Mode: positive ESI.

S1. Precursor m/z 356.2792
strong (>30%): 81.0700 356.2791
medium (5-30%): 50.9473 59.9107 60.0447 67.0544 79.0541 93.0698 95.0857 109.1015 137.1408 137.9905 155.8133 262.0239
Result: Ion formula C20H38NO4+; adduct and structure open. Estimated probability 1.00. Observed at 6.4 min.
Peak formulas, by exact mass: m/z 60.0447 C2H6NO+; m/z 67.0544 C5H7+; m/z 79.0541 C6H7+; m/z 81.0700 C6H9+; m/z 93.0698 C7H9+; m/z 95.0857 C7H11+; m/z 109.1015 C8H13+; m/z 356.2791 C20H38NO4+ precursor

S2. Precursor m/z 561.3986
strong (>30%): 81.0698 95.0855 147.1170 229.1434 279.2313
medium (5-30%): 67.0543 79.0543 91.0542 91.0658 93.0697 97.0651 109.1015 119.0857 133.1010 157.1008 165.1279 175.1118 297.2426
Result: C30H57O9+; most likely C30H56O9 as [M+H]+. No structure assigned. Estimated probability 0.93. Observed at 6.4 min.
Peak formulas, by exact mass: m/z 67.0543 C5H7+; m/z 79.0543 C6H7+; m/z 81.0698 C6H9+; m/z 91.0542 C7H7+; m/z 93.0697 C7H9+; m/z 95.0855 C7H11+; m/z 97.0651 C6H9O+; m/z 109.1015 C8H13+; m/z 119.0857 C9H11+; m/z 133.1010 C10H13+; m/z 147.1170 C11H15+; m/z 157.1008 C12H13+; m/z 165.1279 C11H17O+; m/z 175.1118 C12H15O+; m/z 229.1434 C12H21O4+; m/z 279.2313 C18H31O2+; m/z 297.2426 C18H33O3+

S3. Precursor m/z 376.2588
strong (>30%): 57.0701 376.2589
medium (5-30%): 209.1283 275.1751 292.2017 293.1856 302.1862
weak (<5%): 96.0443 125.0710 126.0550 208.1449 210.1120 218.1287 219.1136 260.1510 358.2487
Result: Ion formula C21H34N3O3+; adduct and structure open. Class: Benzene and substituted derivatives. Estimated probability 0.97. Observed at 6.4 min.
Peak formulas, by exact mass: m/z 57.0701 C4H9+; m/z 125.0710 C6H9N2O+; m/z 126.0550 C6H8NO2+; m/z 208.1449 C11H18N3O+; m/z 209.1283 C11H17N2O2+; m/z 218.1287 C12H16N3O+; m/z 219.1136 C12H15N2O2+; m/z 275.1751 C16H23N2O2+; m/z 292.2017 C16H26N3O2+ (loss of C5H8O); m/z 293.1856 C16H25N2O3+ (loss of C5H9N); m/z 302.1862 C17H24N3O2+ (loss of C4H10O); m/z 376.2589 C21H34N3O3+ precursor

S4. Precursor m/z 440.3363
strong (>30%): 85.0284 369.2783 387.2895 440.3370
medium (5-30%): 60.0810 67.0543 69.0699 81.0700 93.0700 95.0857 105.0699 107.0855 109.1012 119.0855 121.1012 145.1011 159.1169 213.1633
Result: Level 3: CAR 18:2;O | C25H45NO5 | [M+H]+. Only the carbons, unsaturation and extra oxygens of the chain are known. Observed at 6.4 min.
Peak formulas, by exact mass: m/z 60.0810 C3H10N+; m/z 67.0543 C5H7+; m/z 69.0699 C5H9+; m/z 81.0700 C6H9+; m/z 85.0284 C4H5O2+; m/z 93.0700 C7H9+; m/z 95.0857 C7H11+; m/z 105.0699 C8H9+; m/z 107.0855 C8H11+; m/z 109.1012 C8H13+; m/z 119.0855 C9H11+; m/z 121.1012 C9H13+; m/z 145.1011 C11H13+; m/z 159.1169 C12H15+; m/z 213.1633 C16H21+; m/z 369.2783 C25H37O2+ (loss of H9NO3); m/z 387.2895 C25H39O3+ (loss of 2 H2O + NH3); m/z 440.3370 C25H46NO5+ precursor

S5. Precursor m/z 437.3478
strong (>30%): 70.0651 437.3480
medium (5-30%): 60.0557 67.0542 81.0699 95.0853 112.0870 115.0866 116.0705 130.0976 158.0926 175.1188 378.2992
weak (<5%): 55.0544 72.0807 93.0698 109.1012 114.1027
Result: C24H45N4O3+; most likely C24H44N4O3 as [M+H]+. No structure assigned. Class: Carboxylic acids and derivatives. Estimated probability 0.98. Observed at 6.6 min.
Peak formulas, by exact mass: m/z 55.0544 C4H7+; m/z 67.0542 C5H7+; m/z 70.0651 C4H8N+; m/z 72.0807 C4H10N+; m/z 81.0699 C6H9+; m/z 93.0698 C7H9+; m/z 95.0853 C7H11+; m/z 109.1012 C8H13+; m/z 112.0870 C5H10N3+; m/z 114.1027 C5H12N3+; m/z 115.0866 C5H11N2O+; m/z 116.0705 C5H10NO2+; m/z 130.0976 C5H12N3O+; m/z 158.0926 C6H12N3O2+; m/z 175.1188 C6H15N4O2+; m/z 378.2992 C23H40NO3+ (loss of CH5N3); m/z 437.3480 C24H45N4O3+ precursor

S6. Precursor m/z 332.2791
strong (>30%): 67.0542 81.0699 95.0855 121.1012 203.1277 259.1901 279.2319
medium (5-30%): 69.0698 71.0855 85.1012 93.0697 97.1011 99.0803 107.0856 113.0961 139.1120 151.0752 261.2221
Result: C18H38NO4+; most likely C18H34O4 as [M+NH4]+. No structure assigned. Estimated probability 0.87. Observed at 6.6 min.
Peak formulas, by exact mass: m/z 67.0542 C5H7+; m/z 69.0698 C5H9+; m/z 71.0855 C5H11+; m/z 81.0699 C6H9+; m/z 85.1012 C6H13+; m/z 93.0697 C7H9+; m/z 95.0855 C7H11+; m/z 97.1011 C7H13+; m/z 99.0803 C6H11O+; m/z 107.0856 C8H11+; m/z 113.0961 C7H13O+; m/z 121.1012 C9H13+; m/z 139.1120 C9H15O+; m/z 151.0752 C9H11O2+; m/z 203.1277 C10H19O4+; m/z 259.1901 C14H27O4+ (loss of C4H11N); m/z 261.2221 C18H29O+ (loss of H9NO3); m/z 279.2319 C18H31O2+ (loss of 2 H2O + NH3)

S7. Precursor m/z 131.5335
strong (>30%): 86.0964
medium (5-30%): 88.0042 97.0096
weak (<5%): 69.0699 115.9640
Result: Unassigned. Observed at 6.7 min.

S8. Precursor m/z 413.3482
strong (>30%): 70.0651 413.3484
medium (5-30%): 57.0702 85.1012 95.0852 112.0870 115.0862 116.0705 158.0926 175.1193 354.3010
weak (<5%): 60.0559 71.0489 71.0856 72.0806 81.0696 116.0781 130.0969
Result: C22H44N4O3, seen as [M+H]+. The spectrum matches C16:0 N-Acyl Arginine, CCCCCCCCCCCCCCCC(=O)NC(CCCN=C(N)N)C(=O)O (MSI level 2). The spectrum does not place double bonds or branches. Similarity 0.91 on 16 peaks. Observed at 6.7 min.
Peak formulas, by exact mass: m/z 57.0702 C4H9+; m/z 70.0651 C4H8N+; m/z 71.0489 C4H7O+; m/z 71.0856 C5H11+; m/z 72.0806 C4H10N+; m/z 81.0696 C6H9+; m/z 85.1012 C6H13+; m/z 95.0852 C7H11+; m/z 112.0870 C5H10N3+; m/z 115.0862 C5H11N2O+; m/z 116.0705 C5H10NO2+; m/z 130.0969 C5H12N3O+; m/z 158.0926 C6H12N3O2+; m/z 175.1193 C6H15N4O2+; m/z 354.3010 C21H40NO3+ (loss of CH5N3); m/z 413.3484 C22H45N4O3+ precursor

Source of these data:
Source: Mus musculus
Mass spectrometer: Q Exactive
Preparation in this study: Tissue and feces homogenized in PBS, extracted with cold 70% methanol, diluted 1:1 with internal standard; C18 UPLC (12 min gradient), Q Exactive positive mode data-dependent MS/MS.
Extract: 70% methanol
Material: cecum
Title: BAAT knockout mouse metabolome
Tags: Mouse, bile acid, BAAT
